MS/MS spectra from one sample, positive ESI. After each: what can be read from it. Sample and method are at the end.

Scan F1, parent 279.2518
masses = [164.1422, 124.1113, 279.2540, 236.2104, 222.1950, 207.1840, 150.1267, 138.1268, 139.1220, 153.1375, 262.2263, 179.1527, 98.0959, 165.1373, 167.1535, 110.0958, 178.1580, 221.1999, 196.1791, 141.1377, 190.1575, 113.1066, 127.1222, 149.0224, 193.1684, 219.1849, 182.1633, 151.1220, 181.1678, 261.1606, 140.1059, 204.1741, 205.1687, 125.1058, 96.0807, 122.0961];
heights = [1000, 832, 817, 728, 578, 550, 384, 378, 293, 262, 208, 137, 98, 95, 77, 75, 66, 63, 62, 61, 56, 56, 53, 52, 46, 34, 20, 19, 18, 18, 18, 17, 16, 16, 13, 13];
ion = ["C11H18N+ (C5H13N3 lost)", "C8H14N+ (C8H17N3 lost)", "C16H31N4+ (precursor)", "C14H26N3+ (C2H5N lost)", "C13H24N3+ (C3H7N lost)", "C13H23N2+ (C3H8N2 lost)", "C10H16N+ (C6H15N3 lost)", "C9H16N+ (C7H15N3 lost)", "C8H15N2+ (C8H16N2 lost)", "C9H17N2+ (C7H14N2 lost)", "C16H28N3+ (NH3 lost)", "C11H19N2+ (C5H12N2 lost)", "C6H12N+ (C10H19N3 lost)", "C10H17N2+ (C6H14N2 lost)", "C10H19N2+ (C6H12N2 lost)", "C7H12N+ (C9H19N3 lost)", "C12H20N+ (C4H11N3 lost)", "C14H25N2+ (C2H6N2 lost)", "C11H22N3+ (C5H9N lost)", "C8H17N2+ (C8H14N2 lost)", "C13H20N+ (C3H11N3 lost)", "C6H13N2+ (C10H18N2 lost)", "C7H15N2+ (C9H16N2 lost)", "", "C12H21N2+ (C4H10N2 lost)", "", "", "", "", "", "", "", "", "", "", ""]
Annotation: C16H31N4+; most likely C16H30N4 as [M+H]+. No structure assigned. Estimated probability 0.74. RT = 4639 s

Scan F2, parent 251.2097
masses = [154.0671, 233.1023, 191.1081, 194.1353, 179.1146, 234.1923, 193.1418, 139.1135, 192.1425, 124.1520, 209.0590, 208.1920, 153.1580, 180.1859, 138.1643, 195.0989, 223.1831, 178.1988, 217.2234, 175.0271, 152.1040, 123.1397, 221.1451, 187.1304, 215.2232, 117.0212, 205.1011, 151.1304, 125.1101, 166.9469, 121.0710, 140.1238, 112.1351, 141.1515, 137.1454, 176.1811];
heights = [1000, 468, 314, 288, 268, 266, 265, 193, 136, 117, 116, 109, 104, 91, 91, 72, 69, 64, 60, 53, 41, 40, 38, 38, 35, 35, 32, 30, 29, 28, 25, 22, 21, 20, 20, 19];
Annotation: No confident match or formula. RT = 5330 s

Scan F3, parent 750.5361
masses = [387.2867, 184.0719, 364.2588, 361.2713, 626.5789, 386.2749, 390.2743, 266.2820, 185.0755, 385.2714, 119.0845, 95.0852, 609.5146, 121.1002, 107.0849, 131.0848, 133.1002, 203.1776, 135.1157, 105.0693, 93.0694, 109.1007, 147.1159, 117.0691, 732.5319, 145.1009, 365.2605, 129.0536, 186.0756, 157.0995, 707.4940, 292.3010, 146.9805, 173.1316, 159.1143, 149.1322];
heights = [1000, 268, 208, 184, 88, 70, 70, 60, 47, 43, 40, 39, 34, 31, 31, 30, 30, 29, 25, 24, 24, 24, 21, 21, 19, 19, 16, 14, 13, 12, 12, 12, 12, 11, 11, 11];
ion = ["C25H39O3+", "C5H15NO4P+", "C18H39NO4P+", "C23H37O3+", "", "", "C20H41NO4P+", "C18H36N+", "", "C25H37O3+", "", "", "", "", "", "", "", "", "", "", "", "", "", "", "", "", "", "", "", "", "", "", "", "", "", ""]
Annotation: Composition C43H77NO7P+; not identified further. Estimated probability 1.00. RT = 4816 s

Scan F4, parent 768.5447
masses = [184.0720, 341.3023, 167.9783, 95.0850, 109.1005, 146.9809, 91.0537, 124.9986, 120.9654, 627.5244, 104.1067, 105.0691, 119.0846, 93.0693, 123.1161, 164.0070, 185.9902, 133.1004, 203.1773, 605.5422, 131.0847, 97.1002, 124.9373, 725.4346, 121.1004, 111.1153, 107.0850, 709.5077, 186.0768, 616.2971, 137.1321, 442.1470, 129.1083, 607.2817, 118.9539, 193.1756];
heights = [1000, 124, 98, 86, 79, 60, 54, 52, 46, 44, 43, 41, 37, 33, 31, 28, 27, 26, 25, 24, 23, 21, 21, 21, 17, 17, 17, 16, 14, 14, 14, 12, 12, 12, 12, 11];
ion = ["C5H15NO4P+", "C21H41O3+", "", "C7H11+", "C8H13+", "", "C7H7+", "C2H6O4P+", "", "", "C5H14NO+", "C8H9+", "", "", "", "", "", "", "", "", "", "", "", "", "", "", "", "", "", "", "", "", "", "", "", ""]
Annotation: Ion formula probably C43H79NO8P+. RT = 5361 s

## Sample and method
Organism: Mus musculus
Sample: strain: C57BL/6J; material: lung; method: LC-MS/MS lipidomics, HSS T3 column, Velos Orbitrap, positive mode
Data set: Lipidomics reveals dramatic lipid compositional changes in the maturing postnatal lung
